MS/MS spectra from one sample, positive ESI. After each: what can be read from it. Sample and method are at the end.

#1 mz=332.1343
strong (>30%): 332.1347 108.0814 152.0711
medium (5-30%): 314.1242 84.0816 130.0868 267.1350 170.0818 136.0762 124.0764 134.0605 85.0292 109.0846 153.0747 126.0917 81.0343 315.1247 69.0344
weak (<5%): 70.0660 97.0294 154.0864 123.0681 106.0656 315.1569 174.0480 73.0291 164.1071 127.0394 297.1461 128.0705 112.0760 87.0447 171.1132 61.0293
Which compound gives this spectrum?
Ion formula C14H22NO8+; adduct and structure open. Class: Pyridines and derivatives. (p = 1.00). RT = 0.9 min.
Peak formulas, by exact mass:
  69.0344: C4H5O+
  70.0660: C4H8N+
  81.0343: C5H5O+
  84.0816: C5H10N+
  85.0292: C4H5O2+
  97.0294: C5H5O2+
  108.0814: C7H10N+
  124.0764: C7H10NO+
  126.0917: C7H12NO+
  130.0868: C6H12NO2+
  134.0605: C8H8NO+
  136.0762: C8H10NO+
  152.0711: C8H10NO2+
  154.0864: C8H12NO2+
  170.0818: C8H12NO3+
  314.1242: C14H20NO7+
  332.1347: C14H22NO8+ (precursor)

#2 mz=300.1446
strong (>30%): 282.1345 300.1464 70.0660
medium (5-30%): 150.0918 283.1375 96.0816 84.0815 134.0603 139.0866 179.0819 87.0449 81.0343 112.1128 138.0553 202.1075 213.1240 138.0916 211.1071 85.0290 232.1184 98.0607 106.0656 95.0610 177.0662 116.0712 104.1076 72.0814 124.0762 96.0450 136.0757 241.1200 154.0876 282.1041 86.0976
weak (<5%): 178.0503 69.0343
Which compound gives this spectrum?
Likely formula C14H21NO6 ([M+H]+, ion C14H22NO6+). (p = 0.88). RT = 0.9 min.
Peak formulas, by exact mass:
  69.0343: C4H5O+
  70.0660: C4H8N+
  72.0814: C4H10N+
  81.0343: C5H5O+
  84.0815: C5H10N+
  85.0290: C4H5O2+
  86.0976: C5H12N+
  87.0449: C4H7O2+
  96.0450: C5H6NO+
  96.0816: C6H10N+
  98.0607: C5H8NO+
  104.1076: C5H14NO+
  106.0656: C7H8N+
  112.1128: C7H14N+
  116.0712: C5H10NO2+
  124.0762: C7H10NO+
  134.0603: C8H8NO+
  136.0757: C8H10NO+
  138.0553: C7H8NO2+
  138.0916: C8H12NO+
  150.0918: C9H12NO+
  154.0876: C8H12NO2+
  202.1075: C9H16NO4+
  232.1184: C10H18NO5+
  282.1345: C14H20NO5+
  300.1464: C14H22NO6+ (precursor)

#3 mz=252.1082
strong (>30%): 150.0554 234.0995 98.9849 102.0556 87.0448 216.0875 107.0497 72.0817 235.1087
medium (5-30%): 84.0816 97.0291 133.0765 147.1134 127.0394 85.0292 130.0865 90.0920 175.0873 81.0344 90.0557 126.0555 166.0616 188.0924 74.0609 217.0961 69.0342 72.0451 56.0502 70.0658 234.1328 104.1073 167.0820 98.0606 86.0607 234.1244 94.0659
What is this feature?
Likely formula C9H17NO7 ([M+H]+, ion C9H18NO7+). (p = 0.99). RT = 0.9 min.
Peak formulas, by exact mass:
  56.0502: C3H6N+
  69.0342: C4H5O+
  70.0658: C4H8N+
  72.0451: C3H6NO+
  72.0817: C4H10N+
  74.0609: C3H8NO+
  81.0344: C5H5O+
  84.0816: C5H10N+
  85.0292: C4H5O2+
  86.0607: C4H8NO+
  87.0448: C4H7O2+
  90.0557: C3H8NO2+
  90.0920: C4H12NO+
  94.0659: C6H8N+
  97.0291: C5H5O2+
  98.0606: C5H8NO+
  102.0556: C4H8NO2+
  104.1073: C5H14NO+
  107.0497: C7H7O+
  126.0555: C6H8NO2+
  127.0394: C6H7O3+
  130.0865: C6H12NO2+
  150.0554: C8H8NO2+
  188.0924: C8H14NO4+
  216.0875: C9H14NO5+

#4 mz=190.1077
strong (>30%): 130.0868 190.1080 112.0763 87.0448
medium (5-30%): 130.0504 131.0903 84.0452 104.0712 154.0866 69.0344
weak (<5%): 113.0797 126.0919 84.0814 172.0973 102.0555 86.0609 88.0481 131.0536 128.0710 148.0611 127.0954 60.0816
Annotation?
Ion formula C8H16NO4+; adduct and structure open. (p = 1.00). RT = 0.9 min.
Peak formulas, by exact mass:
  69.0344: C4H5O+
  84.0452: C4H6NO+
  84.0814: C5H10N+
  87.0448: C4H7O2+
  104.0712: C4H10NO2+
  112.0763: C6H10NO+
  126.0919: C7H12NO+
  130.0504: C5H8NO3+
  130.0868: C6H12NO2+
  154.0866: C8H12NO2+
  190.1080: C8H16NO4+ (precursor)

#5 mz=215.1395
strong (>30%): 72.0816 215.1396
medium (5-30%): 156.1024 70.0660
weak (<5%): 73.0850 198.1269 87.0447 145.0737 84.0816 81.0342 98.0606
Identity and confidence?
Ion formula C10H19N2O3+; adduct and structure open. (p = 1.00). RT = 0.8 min.
Peak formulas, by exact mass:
  70.0660: C4H8N+
  72.0816: C4H10N+
  156.1024: C8H14NO2+
  215.1396: C10H19N2O3+ (precursor)

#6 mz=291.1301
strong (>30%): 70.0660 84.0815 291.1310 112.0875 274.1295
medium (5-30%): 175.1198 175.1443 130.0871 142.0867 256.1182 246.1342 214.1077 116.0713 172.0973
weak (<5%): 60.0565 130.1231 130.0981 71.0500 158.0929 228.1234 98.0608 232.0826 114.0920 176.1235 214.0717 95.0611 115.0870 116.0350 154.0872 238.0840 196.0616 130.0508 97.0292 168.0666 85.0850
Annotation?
Likely formula C10H18N4O6 ([M+H]+, ion C10H19N4O6+). (p = 0.96). RT = 0.9 min.
Peak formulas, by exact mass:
  70.0660: C4H8N+
  84.0815: C5H10N+
  112.0875: C5H10N3+
  116.0713: C5H10NO2+
  130.0871: C6H12NO2+
  142.0867: C7H12NO2+
  172.0973: C8H14NO3+
  175.1198: C6H15N4O2+
  175.1443: C8H19N2O2+
  274.1295: C10H18N4O5+•
  291.1310: C10H19N4O6+ (precursor)
Chance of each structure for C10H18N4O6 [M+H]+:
  Argininosuccinic acid, N=C(NCCCC(N)C(=O)O)NC(CC(=O)O)C(=O)O, p=0.16
  N2-(3-Carboxy-2-hydroxy-1-oxopropyl)arginine, N=C(N)NCCCC(NC(=O)C(O)CC(=O)O)C(=O)O, p=0.08
  N=C(N)NCCCC(NC(=O)CC(O)C(=O)O)C(=O)O, p=0.07
  none of these, p=0.69

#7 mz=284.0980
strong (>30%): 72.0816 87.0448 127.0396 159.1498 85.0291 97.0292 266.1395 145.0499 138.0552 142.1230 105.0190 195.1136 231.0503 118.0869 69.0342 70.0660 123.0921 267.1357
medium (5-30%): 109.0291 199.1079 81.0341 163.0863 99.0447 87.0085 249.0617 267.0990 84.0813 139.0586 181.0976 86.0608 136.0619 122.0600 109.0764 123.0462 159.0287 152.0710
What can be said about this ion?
Ion formula C9H18NO9+; adduct and structure open. (p = 0.98). RT = 0.8 min.
Peak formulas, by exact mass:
  69.0342: C4H5O+
  81.0341: C5H5O+
  85.0291: C4H5O2+
  87.0085: C3H3O3+
  87.0448: C4H7O2+
  97.0292: C5H5O2+
  99.0447: C5H7O2+
  105.0190: C3H5O4+
  109.0291: C6H5O2+
  127.0396: C6H7O3+
  145.0499: C6H9O4+
  152.0710: C8H10NO2+
  159.0287: C6H7O5+
  231.0503: C9H11O7+
  249.0617: C9H13O8+

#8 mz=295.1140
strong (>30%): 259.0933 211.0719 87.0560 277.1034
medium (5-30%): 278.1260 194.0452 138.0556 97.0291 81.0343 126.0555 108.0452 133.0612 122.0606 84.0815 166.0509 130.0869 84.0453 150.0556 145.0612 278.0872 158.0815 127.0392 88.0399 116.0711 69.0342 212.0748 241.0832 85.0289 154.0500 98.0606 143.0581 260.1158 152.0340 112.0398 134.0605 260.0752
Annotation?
Likely formula C10H18N2O8 ([M+H]+, ion C10H19N2O8+). (p = 0.98). RT = 0.8 min.
Peak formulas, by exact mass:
  69.0342: C4H5O+
  81.0343: C5H5O+
  84.0453: C4H6NO+
  84.0815: C5H10N+
  85.0289: C4H5O2+
  87.0560: C3H7N2O+
  88.0399: C3H6NO2+
  97.0291: C5H5O2+
  98.0606: C5H8NO+
  108.0452: C6H6NO+
  112.0398: C5H6NO2+
  116.0711: C5H10NO2+
  122.0606: C7H8NO+
  126.0555: C6H8NO2+
  127.0392: C6H7O3+
  130.0869: C6H12NO2+
  133.0612: C4H9N2O3+
  134.0605: C8H8NO+
  138.0556: C7H8NO2+
  145.0612: C5H9N2O3+
  150.0556: C8H8NO2+
  152.0340: C7H6NO3+
  154.0500: C7H8NO3+
  158.0815: C7H12NO3+
  166.0509: C8H8NO3+
  194.0452: C9H8NO4+
  211.0719: C9H11N2O4+
  241.0832: C10H13N2O5+
  259.0933: C10H15N2O6+
Chance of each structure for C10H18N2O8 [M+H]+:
  Fructose-asparagine, NC(=O)CC(NCC(=O)C(O)C(O)C(O)CO)C(=O)O, p=0.11
  NC(=O)CC(N)C(=O)OC(C=O)C(O)C(O)C(O)CO, p=0.08
  none of these, p=0.81

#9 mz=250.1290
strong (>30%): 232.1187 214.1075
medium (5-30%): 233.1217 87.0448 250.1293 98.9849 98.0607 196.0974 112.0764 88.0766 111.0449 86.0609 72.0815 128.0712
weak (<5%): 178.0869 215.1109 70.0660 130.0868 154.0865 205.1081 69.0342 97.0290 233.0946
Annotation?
Likely formula C10H19NO6 ([M+H]+, ion C10H20NO6+). (p = 0.91). RT = 0.9 min.
Peak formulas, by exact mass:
  72.0815: C4H10N+
  86.0609: C4H8NO+
  87.0448: C4H7O2+
  88.0766: C4H10NO+
  98.0607: C5H8NO+
  111.0449: C6H7O2+
  112.0764: C6H10NO+
  128.0712: C6H10NO2+
  178.0869: C10H12NO2+
  196.0974: C10H14NO3+
  214.1075: C10H16NO4+
  232.1187: C10H18NO5+
  250.1293: C10H20NO6+ (precursor)

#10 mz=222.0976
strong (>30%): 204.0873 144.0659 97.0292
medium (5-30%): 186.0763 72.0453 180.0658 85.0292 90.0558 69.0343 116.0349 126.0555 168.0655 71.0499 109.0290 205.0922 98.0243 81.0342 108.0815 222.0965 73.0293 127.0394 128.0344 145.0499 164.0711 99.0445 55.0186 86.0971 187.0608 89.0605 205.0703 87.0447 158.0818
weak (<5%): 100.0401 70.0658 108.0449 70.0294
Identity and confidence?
Likely formula C8H15NO6 ([M+H]+, ion C8H16NO6+). (p = 0.98). RT = 0.9 min.
Peak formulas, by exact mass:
  55.0186: C3H3O+
  69.0343: C4H5O+
  70.0294: C3H4NO+
  70.0658: C4H8N+
  71.0499: C4H7O+
  72.0453: C3H6NO+
  73.0293: C3H5O2+
  81.0342: C5H5O+
  85.0292: C4H5O2+
  86.0971: C5H12N+
  87.0447: C4H7O2+
  89.0605: C4H9O2+
  90.0558: C3H8NO2+
  97.0292: C5H5O2+
  98.0243: C4H4NO2+
  99.0445: C5H7O2+
  100.0401: C4H6NO2+
  108.0449: C6H6NO+
  108.0815: C7H10N+
  109.0290: C6H5O2+
  116.0349: C4H6NO3+
  126.0555: C6H8NO2+
  127.0394: C6H7O3+
  128.0344: C5H6NO3+
  144.0659: C6H10NO3+
  145.0499: C6H9O4+
  158.0818: C7H12NO3+
  168.0655: C8H10NO3+
  186.0763: C8H12NO4+
  187.0608: C8H11O5+
  204.0873: C8H14NO5+
  222.0965: C8H16NO6+ (precursor)

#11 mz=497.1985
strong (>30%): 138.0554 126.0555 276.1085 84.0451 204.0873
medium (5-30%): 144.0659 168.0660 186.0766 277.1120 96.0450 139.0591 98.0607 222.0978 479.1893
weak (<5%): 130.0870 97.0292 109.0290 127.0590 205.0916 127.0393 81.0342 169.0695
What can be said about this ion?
Putatively (NAG)(NAM)-None (C19H32N2O13, [M+H]+): CC(=O)NC1C(OC2C(CO)OC(O)C(NC(C)=O)C2OC(C)C(=O)O)OC(CO)C(O)C1O. RT = 0.8 min.
Peak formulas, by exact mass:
  84.0451: C4H6NO+
  98.0607: C5H8NO+
  126.0555: C6H8NO2+
  138.0554: C7H8NO2+
  144.0659: C6H10NO3+
  168.0660: C8H10NO3+
  186.0766: C8H12NO4+
  204.0873: C8H14NO5+ HexNAc oxonium
  276.1085: C11H18NO7+ from *C1C(CO)OC(O)C(NC(C)=O)C1OC(C)C(=O)O

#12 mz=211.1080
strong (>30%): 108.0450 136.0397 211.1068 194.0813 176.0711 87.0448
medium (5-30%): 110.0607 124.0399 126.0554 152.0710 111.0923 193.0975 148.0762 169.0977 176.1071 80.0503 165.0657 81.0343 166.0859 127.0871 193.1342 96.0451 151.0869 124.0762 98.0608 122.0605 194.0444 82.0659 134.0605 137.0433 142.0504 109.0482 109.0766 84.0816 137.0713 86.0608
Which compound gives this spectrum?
Ion formula C10H15N2O3+; adduct and structure open. (p = 0.99). RT = 0.9 min.
Peak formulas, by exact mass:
  80.0503: C5H6N+
  81.0343: C5H5O+
  82.0659: C5H8N+
  84.0816: C5H10N+
  86.0608: C4H8NO+
  87.0448: C4H7O2+
  96.0451: C5H6NO+
  98.0608: C5H8NO+
  108.0450: C6H6NO+
  109.0766: C6H9N2+
  110.0607: C6H8NO+
  111.0923: C6H11N2+
  122.0605: C7H8NO+
  124.0399: C6H6NO2+
  124.0762: C7H10NO+
  126.0554: C6H8NO2+
  127.0871: C6H11N2O+
  134.0605: C8H8NO+
  136.0397: C7H6NO2+
  137.0713: C7H9N2O+
  142.0504: C6H8NO3+
  148.0762: C9H10NO+
  151.0869: C8H11N2O+
  152.0710: C8H10NO2+
  169.0977: C8H13N2O2+
  176.0711: C10H10NO2+
  193.0975: C10H13N2O2+
  194.0813: C10H12NO3+
  211.1068: C10H15N2O3+ (precursor)

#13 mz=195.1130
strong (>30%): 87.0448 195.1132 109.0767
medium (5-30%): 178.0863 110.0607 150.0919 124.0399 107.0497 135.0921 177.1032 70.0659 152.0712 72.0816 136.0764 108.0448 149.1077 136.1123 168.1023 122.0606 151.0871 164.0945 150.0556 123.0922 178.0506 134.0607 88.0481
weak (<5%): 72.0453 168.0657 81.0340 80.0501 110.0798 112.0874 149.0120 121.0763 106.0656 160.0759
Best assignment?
Ion formula C10H15N2O2+; adduct and structure open. (p = 0.97). RT = 0.9 min.
Peak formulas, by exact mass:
  70.0659: C4H8N+
  72.0453: C3H6NO+
  72.0816: C4H10N+
  80.0501: C5H6N+
  81.0340: C5H5O+
  87.0448: C4H7O2+
  107.0497: C7H7O+
  108.0448: C6H6NO+
  109.0767: C6H9N2+
  110.0607: C6H8NO+
  122.0606: C7H8NO+
  123.0922: C7H11N2+
  124.0399: C6H6NO2+
  134.0607: C8H8NO+
  135.0921: C8H11N2+
  136.0764: C8H10NO+
  136.1123: C9H14N+
  149.1077: C9H13N2+
  150.0556: C8H8NO2+
  150.0919: C9H12NO+
  151.0871: C8H11N2O+
  152.0712: C8H10NO2+
  168.1023: C9H14NO2+
  177.1032: C10H13N2O+
  178.0863: C10H12NO2+
  195.1132: C10H15N2O2+ (precursor)

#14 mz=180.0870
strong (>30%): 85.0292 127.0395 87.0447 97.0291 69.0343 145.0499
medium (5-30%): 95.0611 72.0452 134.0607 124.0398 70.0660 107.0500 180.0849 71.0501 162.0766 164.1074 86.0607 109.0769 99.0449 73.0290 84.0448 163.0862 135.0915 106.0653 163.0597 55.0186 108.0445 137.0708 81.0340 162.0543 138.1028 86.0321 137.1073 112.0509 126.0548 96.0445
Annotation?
Ion formula C6H14NO5+; adduct and structure open. (p = 0.99). RT = 0.8 min.
Peak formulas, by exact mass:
  55.0186: C3H3O+
  69.0343: C4H5O+
  70.0660: C4H8N+
  71.0501: C4H7O+
  72.0452: C3H6NO+
  73.0290: C3H5O2+
  81.0340: C5H5O+
  84.0448: C4H6NO+
  85.0292: C4H5O2+
  86.0607: C4H8NO+
  87.0447: C4H7O2+
  96.0445: C5H6NO+
  97.0291: C5H5O2+
  99.0449: C5H7O2+
  108.0445: C6H6NO+
  126.0548: C6H8NO2+
  127.0395: C6H7O3+
  145.0499: C6H9O4+
  162.0766: C6H12NO4+

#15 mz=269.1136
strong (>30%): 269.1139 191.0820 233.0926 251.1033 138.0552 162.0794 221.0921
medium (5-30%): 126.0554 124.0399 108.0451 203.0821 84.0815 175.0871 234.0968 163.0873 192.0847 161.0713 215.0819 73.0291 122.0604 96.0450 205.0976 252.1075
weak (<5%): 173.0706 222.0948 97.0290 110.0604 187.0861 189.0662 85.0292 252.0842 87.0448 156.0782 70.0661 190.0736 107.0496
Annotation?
Ion formula C12H17N2O5+; adduct and structure open. (p = 0.99). RT = 0.9 min.
Peak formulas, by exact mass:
  73.0291: C3H5O2+
  84.0815: C5H10N+
  96.0450: C5H6NO+
  97.0290: C5H5O2+
  108.0451: C6H6NO+
  110.0604: C6H8NO+
  122.0604: C7H8NO+
  124.0399: C6H6NO2+
  126.0554: C6H8NO2+
  138.0552: C7H8NO2+
  161.0713: C9H9N2O+
  162.0794: C9H10N2O+•
  163.0873: C9H11N2O+
  175.0871: C10H11N2O+
  191.0820: C10H11N2O2+
  203.0821: C11H11N2O2+
  205.0976: C11H13N2O2+
  215.0819: C12H11N2O2+
  233.0926: C12H13N2O3+
  251.1033: C12H15N2O4+
  269.1139: C12H17N2O5+ (precursor)

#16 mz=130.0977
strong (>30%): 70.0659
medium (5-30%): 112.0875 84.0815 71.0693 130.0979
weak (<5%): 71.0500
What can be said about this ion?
Ion formula C5H12N3O+; adduct and structure open. (p = 1.00). RT = 0.9 min.
Peak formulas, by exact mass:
  70.0659: C4H8N+
  112.0875: C5H10N3+
  130.0979: C5H12N3O+ (precursor)

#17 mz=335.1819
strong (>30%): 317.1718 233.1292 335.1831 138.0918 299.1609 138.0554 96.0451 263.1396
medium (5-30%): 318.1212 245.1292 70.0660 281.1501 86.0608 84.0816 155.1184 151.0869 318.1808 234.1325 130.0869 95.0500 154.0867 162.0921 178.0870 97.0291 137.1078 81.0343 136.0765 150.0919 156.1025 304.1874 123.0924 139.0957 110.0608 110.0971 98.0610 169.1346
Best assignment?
Ion C14H27N2O7+; neutral C14H26N2O7, RDBE 3; structure open. RT = 0.9 min.
Peak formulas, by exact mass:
  70.0660: C4H8N+
  81.0343: C5H5O+
  84.0816: C5H10N+
  86.0608: C4H8NO+
  95.0500: C6H7O+
  96.0451: C5H6NO+
  97.0291: C5H5O2+
  98.0610: C5H8NO+
  110.0608: C6H8NO+
  110.0971: C7H12N+
  123.0924: C7H11N2+
  130.0869: C6H12NO2+
  136.0765: C8H10NO+
  137.1078: C8H13N2+
  138.0554: C7H8NO2+
  138.0918: C8H12NO+
  150.0919: C9H12NO+
  151.0869: C8H11N2O+
  154.0867: C8H12NO2+
  155.1184: C8H15N2O+
  156.1025: C8H14NO2+
  162.0921: C10H12NO+
  169.1346: C9H17N2O+
  178.0870: C10H12NO2+
  233.1292: C13H17N2O2+
  245.1292: C14H17N2O2+
  263.1396: C14H19N2O3+
  281.1501: C14H21N2O4+
  299.1609: C14H23N2O5+
  317.1718: C14H25N2O6+
  335.1831: C14H27N2O7+ (precursor)

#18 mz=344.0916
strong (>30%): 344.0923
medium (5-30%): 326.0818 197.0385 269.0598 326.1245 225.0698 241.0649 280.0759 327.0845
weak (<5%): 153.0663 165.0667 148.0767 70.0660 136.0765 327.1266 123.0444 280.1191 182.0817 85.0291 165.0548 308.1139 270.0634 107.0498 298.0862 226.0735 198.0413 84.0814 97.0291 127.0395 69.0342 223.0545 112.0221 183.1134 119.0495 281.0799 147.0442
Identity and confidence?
Best ion formula, uncertain: C13H18N3O6S+. (p = 0.72). RT = 0.9 min.
Peak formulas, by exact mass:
  69.0342: C4H5O+
  70.0660: C4H8N+
  84.0814: C5H10N+
  85.0291: C4H5O2+
  97.0291: C5H5O2+
  107.0498: C7H7O+
  112.0221: C5H6NS+
  119.0495: C8H7O+
  123.0444: C7H7O2+
  127.0395: C6H7O3+
  136.0765: C8H10NO+
  147.0442: C9H7O2+
  148.0767: C9H10NO+
  153.0663: C7H9N2O2+
  165.0548: C9H9O3+
  165.0667: C8H9N2O2+
  182.0817: C9H12NO3+
  183.1134: C9H15N2O2+
  197.0385: C8H9N2O2S+
  223.0545: C10H11N2O2S+
  225.0698: C10H13N2O2S+
  241.0649: C10H13N2O3S+
  269.0598: C11H13N2O4S+
  280.0759: C12H14N3O3S+
  298.0862: C12H16N3O4S+
  326.0818: C13H16N3O5S+
  344.0923: C13H18N3O6S+ (precursor)

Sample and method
Sample origin: Cyrtopodium glutiniferum
Instrument: Q Exactive Plus
Preparation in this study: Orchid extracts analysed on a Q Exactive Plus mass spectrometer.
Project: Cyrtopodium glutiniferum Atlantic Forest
